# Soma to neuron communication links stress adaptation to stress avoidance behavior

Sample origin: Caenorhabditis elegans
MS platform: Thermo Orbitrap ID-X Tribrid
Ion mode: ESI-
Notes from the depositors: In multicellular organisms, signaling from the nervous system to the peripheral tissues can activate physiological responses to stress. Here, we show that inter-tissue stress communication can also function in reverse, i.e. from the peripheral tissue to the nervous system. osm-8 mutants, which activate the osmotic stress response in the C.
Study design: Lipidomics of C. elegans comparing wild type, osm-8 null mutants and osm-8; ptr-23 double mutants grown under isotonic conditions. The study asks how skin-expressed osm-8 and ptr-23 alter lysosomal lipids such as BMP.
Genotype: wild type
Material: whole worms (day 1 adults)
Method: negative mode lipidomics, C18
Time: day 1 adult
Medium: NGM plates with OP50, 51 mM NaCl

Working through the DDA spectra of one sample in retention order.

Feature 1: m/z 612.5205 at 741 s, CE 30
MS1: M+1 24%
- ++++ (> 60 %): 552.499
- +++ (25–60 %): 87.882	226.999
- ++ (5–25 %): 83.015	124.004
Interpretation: Ion formula C36H70NO6-; adduct and structure open. (p = 0.92).
Peak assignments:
- m/z 83.015 C4H3O2-
- m/z 552.499 C34H66NO4- (C2H4O2 lost)

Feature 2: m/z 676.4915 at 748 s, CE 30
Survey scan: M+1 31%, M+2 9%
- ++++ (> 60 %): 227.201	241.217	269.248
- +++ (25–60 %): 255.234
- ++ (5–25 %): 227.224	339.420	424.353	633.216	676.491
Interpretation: Likely formula C36H72NO8P ([M-H]-, ion C36H71NO8P-). Class: Glycerophospholipids. (p = 0.98).
Peak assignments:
- m/z 227.201 C14H27O2-
- m/z 241.217 C15H29O2-
- m/z 255.234 C16H31O2-
- m/z 269.248 C17H33O2-
- m/z 676.491 C36H71NO8P- (precursor)

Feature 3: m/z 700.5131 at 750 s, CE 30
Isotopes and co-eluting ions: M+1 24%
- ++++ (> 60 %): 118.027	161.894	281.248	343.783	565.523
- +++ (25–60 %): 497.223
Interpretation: Unassigned.

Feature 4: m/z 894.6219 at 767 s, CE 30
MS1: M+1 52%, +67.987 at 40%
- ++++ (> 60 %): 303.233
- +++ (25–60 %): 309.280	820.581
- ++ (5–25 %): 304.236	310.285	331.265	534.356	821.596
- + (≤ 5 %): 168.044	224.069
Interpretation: Likely formula C48H86NO8P ([M+CH3COO]-, ion C50H89NO10P-). Class: Glycerophospholipids. (p = 0.96).
Peak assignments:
- m/z 168.044 C4H11NO4P-
- m/z 224.069 C7H15NO5P-
- m/z 303.233 C20H31O2-
- m/z 309.280 C20H37O2-
- m/z 534.356 C27H53NO7P-

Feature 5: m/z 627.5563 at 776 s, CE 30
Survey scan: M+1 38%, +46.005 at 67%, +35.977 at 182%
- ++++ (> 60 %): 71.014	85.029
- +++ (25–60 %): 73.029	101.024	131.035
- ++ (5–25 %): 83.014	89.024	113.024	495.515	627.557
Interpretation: Precursor ion composition C38H75O6-; no structure assigned.
Peak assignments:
- m/z 71.014 C3H3O2-
- m/z 73.029 C3H5O2-
- m/z 83.014 C4H3O2-
- m/z 85.029 C4H5O2-
- m/z 89.024 C3H5O3-
- m/z 101.024 C4H5O3-
- m/z 113.024 C5H5O3-
- m/z 131.035 C5H7O4-
- m/z 495.515 C33H67O2-
- m/z 627.557 C38H75O6- (precursor)

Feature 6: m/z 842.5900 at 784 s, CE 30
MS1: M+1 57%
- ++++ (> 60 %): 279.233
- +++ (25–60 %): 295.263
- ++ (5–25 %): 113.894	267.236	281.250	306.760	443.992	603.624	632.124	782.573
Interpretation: [M+HCOO]- of PC 18:2_19:1, C45H84NO8P (rule-based lipid annotation). Chain lengths come from the fragments; sn-positions and double-bond positions are open.
Peak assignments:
- m/z 279.233 C18H31O2-
- m/z 295.263 C19H35O2-
- m/z 782.573 C44H81NO8P- (C2H4O2 lost)

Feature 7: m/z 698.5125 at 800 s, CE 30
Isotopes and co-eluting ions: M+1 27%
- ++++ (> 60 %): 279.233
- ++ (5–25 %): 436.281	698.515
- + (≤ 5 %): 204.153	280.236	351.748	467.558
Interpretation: Likely formula C39H74NO7P ([M-H]-, ion C39H73NO7P-). Class: Glycerophospholipids. (p = 0.97).
Peak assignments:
- m/z 279.233 C18H31O2-
- m/z 698.515 C39H73NO7P- (precursor)

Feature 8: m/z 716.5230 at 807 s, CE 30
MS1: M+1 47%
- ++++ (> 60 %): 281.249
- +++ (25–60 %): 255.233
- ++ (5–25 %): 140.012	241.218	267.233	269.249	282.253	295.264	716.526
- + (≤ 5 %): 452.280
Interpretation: phosphatidylethanolamine; PE 16:0_18:1; C39H76NO8P; [M-H]-.
Peak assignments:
- m/z 140.012 C2H7NO4P-
- m/z 255.233 C16H31O2-
- m/z 267.233 C17H31O2-
- m/z 269.249 C17H33O2-
- m/z 281.249 C18H33O2-
- m/z 295.264 C19H35O2-
- m/z 716.526 C39H75NO8P- (precursor)

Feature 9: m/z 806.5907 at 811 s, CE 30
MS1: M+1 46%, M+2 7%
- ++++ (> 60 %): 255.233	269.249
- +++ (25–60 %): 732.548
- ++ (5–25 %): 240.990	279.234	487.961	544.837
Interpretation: [M+CH3COO]- of PC 33:0, C41H82NO8P. (p = 0.94).
Peak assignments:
- m/z 240.990 C9H6O6P-
- m/z 255.233 C16H31O2-
- m/z 269.249 C17H33O2-

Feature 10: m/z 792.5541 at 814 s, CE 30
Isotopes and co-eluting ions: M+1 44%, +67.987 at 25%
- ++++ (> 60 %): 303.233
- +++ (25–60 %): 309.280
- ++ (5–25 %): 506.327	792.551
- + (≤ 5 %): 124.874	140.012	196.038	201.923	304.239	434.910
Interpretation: Fragments are those of a phosphatidylethanolamine. Mass fits PE 20:1_20:4, C45H80NO8P, as [M-H]-.
Peak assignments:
- m/z 196.038 C5H11NO5P-
- m/z 303.233 C20H31O2-
- m/z 309.280 C20H37O2-
- m/z 792.551 C45H79NO8P- (precursor)

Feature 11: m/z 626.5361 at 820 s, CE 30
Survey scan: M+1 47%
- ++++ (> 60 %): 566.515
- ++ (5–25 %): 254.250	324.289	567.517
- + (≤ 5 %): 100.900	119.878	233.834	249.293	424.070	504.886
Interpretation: Likely formula C35H69NO4 ([M+CH3COO]-, ion C37H72NO6-). (p = 0.96).
Peak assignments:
- m/z 254.250 C16H32NO-
- m/z 566.515 C35H68NO4- (C2H4O2 lost)

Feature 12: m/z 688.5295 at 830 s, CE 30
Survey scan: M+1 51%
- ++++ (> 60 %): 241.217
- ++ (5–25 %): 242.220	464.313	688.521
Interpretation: Likely formula C38H76NO7P ([M-H]-, ion C38H75NO7P-). Class: Glycerophospholipids. (p = 0.99).
Peak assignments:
- m/z 241.217 C15H29O2-
- m/z 464.313 C23H47NO6P-
- m/z 688.521 C38H75NO7P- (precursor)

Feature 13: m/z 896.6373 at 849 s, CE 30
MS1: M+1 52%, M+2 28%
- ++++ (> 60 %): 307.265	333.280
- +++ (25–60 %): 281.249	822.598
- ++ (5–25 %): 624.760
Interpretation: Fragments are those of a phosphatidylcholine. Mass fits PC 40:4, C48H88NO8P, as [M+CH3COO]-.
Peak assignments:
- m/z 281.249 C18H33O2-
- m/z 307.265 C20H35O2-
- m/z 333.280 C22H37O2-

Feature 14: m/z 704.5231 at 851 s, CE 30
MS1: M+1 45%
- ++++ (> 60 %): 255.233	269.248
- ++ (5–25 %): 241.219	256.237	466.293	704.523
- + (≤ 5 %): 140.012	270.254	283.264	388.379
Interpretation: PE 16:0_17:0, C38H76NO8P, [M-H]-; phosphatidylethanolamine by its class-specific fragments. The spectrum gives chain length, not branching or attachment site.
Peak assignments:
- m/z 255.233 C16H31O2-
- m/z 269.248 C17H33O2-
- m/z 466.293 C22H45NO7P-
- m/z 704.523 C38H75NO8P- (precursor)

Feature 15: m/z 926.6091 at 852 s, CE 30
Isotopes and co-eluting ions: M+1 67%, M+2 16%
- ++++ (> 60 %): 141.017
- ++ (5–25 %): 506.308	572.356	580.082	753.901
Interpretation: Unassigned.

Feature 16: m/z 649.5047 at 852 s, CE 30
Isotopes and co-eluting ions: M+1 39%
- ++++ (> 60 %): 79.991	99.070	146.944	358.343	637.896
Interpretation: No confident match or formula.

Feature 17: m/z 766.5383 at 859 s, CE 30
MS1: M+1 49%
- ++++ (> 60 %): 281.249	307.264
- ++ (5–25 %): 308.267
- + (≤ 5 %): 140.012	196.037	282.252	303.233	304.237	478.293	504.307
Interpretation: Likely formula C43H78NO8P ([M-H]-, ion C43H77NO8P-). Class: Glycerophospholipids. (p = 0.99).
Peak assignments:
- m/z 140.012 C2H7NO4P-
- m/z 281.249 C18H33O2-
- m/z 307.264 C20H35O2-

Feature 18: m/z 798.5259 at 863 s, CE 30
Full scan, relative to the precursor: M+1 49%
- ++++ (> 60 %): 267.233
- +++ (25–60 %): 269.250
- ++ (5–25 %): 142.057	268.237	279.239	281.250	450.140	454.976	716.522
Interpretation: Unknown.

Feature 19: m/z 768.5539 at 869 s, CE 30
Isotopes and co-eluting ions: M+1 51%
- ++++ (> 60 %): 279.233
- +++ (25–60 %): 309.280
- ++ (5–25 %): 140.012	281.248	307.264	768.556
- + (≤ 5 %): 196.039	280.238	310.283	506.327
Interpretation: phosphatidylethanolamine; PE 38:3; C43H80NO8P; [M-H]-. Only the total of carbons and double bonds is known.
Peak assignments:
- m/z 140.012 C2H7NO4P-
- m/z 279.233 C18H31O2-
- m/z 281.248 C18H33O2-
- m/z 307.264 C20H35O2-
- m/z 309.280 C20H37O2-
- m/z 768.556 C43H79NO8P- (precursor)

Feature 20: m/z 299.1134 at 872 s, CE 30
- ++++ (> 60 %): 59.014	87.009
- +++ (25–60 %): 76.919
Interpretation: Ion formula C14H19O7-; adduct and structure open. (p = 0.92).
Peak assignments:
- m/z 59.014 C2H3O2-
- m/z 87.009 C3H3O3-

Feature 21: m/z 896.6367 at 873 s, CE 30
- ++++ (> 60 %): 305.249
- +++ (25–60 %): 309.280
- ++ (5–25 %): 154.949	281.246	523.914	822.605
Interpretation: Lipid: PC 20:1_20:3 (C48H88NO8P, [M+CH3COO]-).
Peak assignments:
- m/z 305.249 C20H33O2-
- m/z 309.280 C20H37O2-

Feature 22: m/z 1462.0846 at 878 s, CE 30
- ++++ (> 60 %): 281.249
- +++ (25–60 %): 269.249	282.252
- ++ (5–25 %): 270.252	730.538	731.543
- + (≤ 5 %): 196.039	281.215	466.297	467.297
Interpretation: Ion formula C80H155N2O16P2-; adduct and structure open. Class: Glycerophospholipids. This ion alone may not settle the call. (p = 0.98).
Peak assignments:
- m/z 269.249 C17H33O2-
- m/z 281.249 C18H33O2-

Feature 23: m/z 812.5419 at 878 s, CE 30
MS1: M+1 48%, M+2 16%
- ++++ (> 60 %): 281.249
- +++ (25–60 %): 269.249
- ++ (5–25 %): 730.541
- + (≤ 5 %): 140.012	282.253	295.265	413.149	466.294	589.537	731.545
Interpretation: Unassigned.

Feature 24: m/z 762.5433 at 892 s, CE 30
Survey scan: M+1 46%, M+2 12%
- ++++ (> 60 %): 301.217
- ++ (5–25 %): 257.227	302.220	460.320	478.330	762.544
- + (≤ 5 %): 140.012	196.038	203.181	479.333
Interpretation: Ion formula C44H77NO7P-; adduct and structure open. Class: Glycerophospholipids. (p = 0.99).
Peak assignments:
- m/z 140.012 C2H7NO4P-
- m/z 257.227 C19H29-
- m/z 301.217 C20H29O2-
- m/z 460.320 C24H47NO5P-
- m/z 478.330 C24H49NO6P-
- m/z 762.544 C44H77NO7P- (precursor)

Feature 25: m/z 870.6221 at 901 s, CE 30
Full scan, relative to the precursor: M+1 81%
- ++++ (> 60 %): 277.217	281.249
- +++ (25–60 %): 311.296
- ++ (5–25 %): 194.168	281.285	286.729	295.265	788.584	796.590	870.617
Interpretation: Lipid: PC 18:3_20:0 (C46H86NO8P, [M+CH3COO]-).
Peak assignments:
- m/z 277.217 C18H29O2-
- m/z 281.249 C18H33O2-
- m/z 281.285 C19H37O-
- m/z 295.265 C19H35O2-
- m/z 311.296 C20H39O2-
- m/z 870.617 C48H89NO10P- (precursor)

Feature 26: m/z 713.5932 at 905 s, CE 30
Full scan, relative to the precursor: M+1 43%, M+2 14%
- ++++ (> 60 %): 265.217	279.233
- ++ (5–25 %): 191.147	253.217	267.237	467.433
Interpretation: Unassigned.

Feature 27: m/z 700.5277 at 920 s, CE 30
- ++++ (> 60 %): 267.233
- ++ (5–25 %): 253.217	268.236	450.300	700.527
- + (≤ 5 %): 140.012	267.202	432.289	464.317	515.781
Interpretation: No confident match or formula.

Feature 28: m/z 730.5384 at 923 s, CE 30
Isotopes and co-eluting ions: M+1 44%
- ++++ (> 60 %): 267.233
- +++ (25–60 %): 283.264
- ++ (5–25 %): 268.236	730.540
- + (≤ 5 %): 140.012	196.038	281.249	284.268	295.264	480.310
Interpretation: phosphatidylethanolamine; PE 17:1_18:0; C40H78NO8P; [M-H]-.
Peak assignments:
- m/z 267.233 C17H31O2-
- m/z 283.264 C18H35O2-
- m/z 480.310 C23H47NO7P-
- m/z 730.540 C40H77NO8P- (precursor)

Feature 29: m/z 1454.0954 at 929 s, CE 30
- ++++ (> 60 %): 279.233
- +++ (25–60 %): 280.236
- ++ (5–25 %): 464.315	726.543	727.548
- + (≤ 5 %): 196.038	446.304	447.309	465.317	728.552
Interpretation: Ion formula C82H155N2O14P2-; adduct and structure open. Class: Glycerophospholipids. This ion alone may not settle the call. (p = 0.97).
Peak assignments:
- m/z 279.233 C18H31O2-
- m/z 464.315 C23H47NO6P-

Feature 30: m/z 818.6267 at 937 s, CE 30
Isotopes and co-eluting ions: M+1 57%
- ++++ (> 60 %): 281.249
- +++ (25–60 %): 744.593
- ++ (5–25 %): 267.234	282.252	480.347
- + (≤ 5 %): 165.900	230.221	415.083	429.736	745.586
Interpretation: Ion formula C45H89NO9P-; adduct and structure open. Class: Glycerophospholipids. (p = 0.99).
Peak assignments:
- m/z 267.234 C17H31O2-
- m/z 281.249 C18H33O2-
- m/z 744.593 C42H83NO7P- (C3H6O2 lost)

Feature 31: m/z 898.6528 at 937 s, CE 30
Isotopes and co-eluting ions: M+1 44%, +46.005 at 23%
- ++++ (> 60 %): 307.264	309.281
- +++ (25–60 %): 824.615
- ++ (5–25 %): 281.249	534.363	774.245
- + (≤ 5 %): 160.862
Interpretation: Fragments are those of a phosphatidylcholine. Mass fits PC 20:1_20:2, C48H90NO8P, as [M+CH3COO]-.
Peak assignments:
- m/z 281.249 C18H33O2-
- m/z 307.264 C20H35O2-
- m/z 309.281 C20H37O2-
- m/z 824.615 C47H87NO8P- (C3H6O2 lost)

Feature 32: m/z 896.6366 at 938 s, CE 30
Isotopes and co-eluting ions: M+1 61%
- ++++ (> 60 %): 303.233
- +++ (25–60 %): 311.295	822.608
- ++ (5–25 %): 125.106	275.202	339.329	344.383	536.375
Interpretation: Likely formula C48H88NO8P ([M+CH3COO]-, ion C50H91NO10P-). Class: Glycerophospholipids. (p = 0.97).
Peak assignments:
- m/z 275.202 C18H27O2-
- m/z 303.233 C20H31O2-
- m/z 311.295 C20H39O2-

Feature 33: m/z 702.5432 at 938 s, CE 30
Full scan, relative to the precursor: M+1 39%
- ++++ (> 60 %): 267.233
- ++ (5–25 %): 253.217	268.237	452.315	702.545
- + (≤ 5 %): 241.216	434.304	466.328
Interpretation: Likely formula C39H78NO7P ([M-H]-, ion C39H77NO7P-). Class: Glycerophospholipids. (p = 0.99).
Peak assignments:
- m/z 253.217 C16H29O2-
- m/z 267.233 C17H31O2-
- m/z 452.315 C22H47NO6P-
- m/z 702.545 C39H77NO7P- (precursor)

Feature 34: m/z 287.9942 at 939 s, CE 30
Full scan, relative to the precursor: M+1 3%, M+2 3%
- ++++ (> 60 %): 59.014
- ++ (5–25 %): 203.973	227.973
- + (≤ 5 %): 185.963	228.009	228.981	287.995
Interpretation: Level 4: C6H11NO8PS-.
Peak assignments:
- m/z 59.014 C2H3O2-
- m/z 203.973 C2H7NO6PS- (C4H4O2 lost)
- m/z 227.973 C4H7NO6PS- (C2H4O2 lost)
- m/z 287.995 C6H11NO8PS- (precursor)

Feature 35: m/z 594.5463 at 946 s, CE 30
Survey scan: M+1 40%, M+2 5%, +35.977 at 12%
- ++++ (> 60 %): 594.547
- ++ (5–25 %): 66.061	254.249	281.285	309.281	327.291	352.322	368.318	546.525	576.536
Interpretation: Ion formula C37H72NO4-; adduct and structure open. (p = 1.00).
Peak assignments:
- m/z 254.249 C16H32NO-
- m/z 281.285 C19H37O-
- m/z 309.281 C20H37O2-
- m/z 327.291 C20H39O3-
- m/z 352.322 C22H42NO2-
- m/z 368.318 C22H42NO3-
- m/z 546.525 C36H68NO2- (CH4O2 lost)
- m/z 576.536 C37H70NO3- (H2O lost)
- m/z 594.547 C37H72NO4- (precursor)

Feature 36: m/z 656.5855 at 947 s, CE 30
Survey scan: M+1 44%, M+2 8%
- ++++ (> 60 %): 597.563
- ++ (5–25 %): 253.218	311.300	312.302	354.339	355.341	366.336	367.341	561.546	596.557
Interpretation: Not annotated.

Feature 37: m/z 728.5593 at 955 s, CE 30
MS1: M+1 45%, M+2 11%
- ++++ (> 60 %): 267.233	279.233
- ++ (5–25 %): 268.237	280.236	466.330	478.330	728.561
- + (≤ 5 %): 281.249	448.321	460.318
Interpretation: Likely formula C41H80NO7P ([M-H]-, ion C41H79NO7P-). Class: Glycerophospholipids. (p = 0.99).
Peak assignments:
- m/z 267.233 C17H31O2-
- m/z 279.233 C18H31O2-
- m/z 460.318 C24H47NO5P-
- m/z 466.330 C23H49NO6P-
- m/z 478.330 C24H49NO6P-
- m/z 728.561 C41H79NO7P- (precursor)

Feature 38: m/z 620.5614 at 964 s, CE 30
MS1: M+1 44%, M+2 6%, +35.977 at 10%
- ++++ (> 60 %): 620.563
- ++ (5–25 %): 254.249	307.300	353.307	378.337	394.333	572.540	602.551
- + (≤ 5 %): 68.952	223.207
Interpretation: [M-H]- of Cer 39:2;O3, C39H75NO4. (p = 0.91).
Peak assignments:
- m/z 223.207 C15H27O-
- m/z 254.249 C16H32NO-
- m/z 307.300 C21H39O-
- m/z 353.307 C22H41O3-
- m/z 378.337 C24H44NO2-
- m/z 394.333 C24H44NO3-
- m/z 572.540 C38H70NO2- (CH4O2 lost)
- m/z 602.551 C39H72NO3- (H2O lost)
- m/z 620.563 C39H74NO4- (precursor)
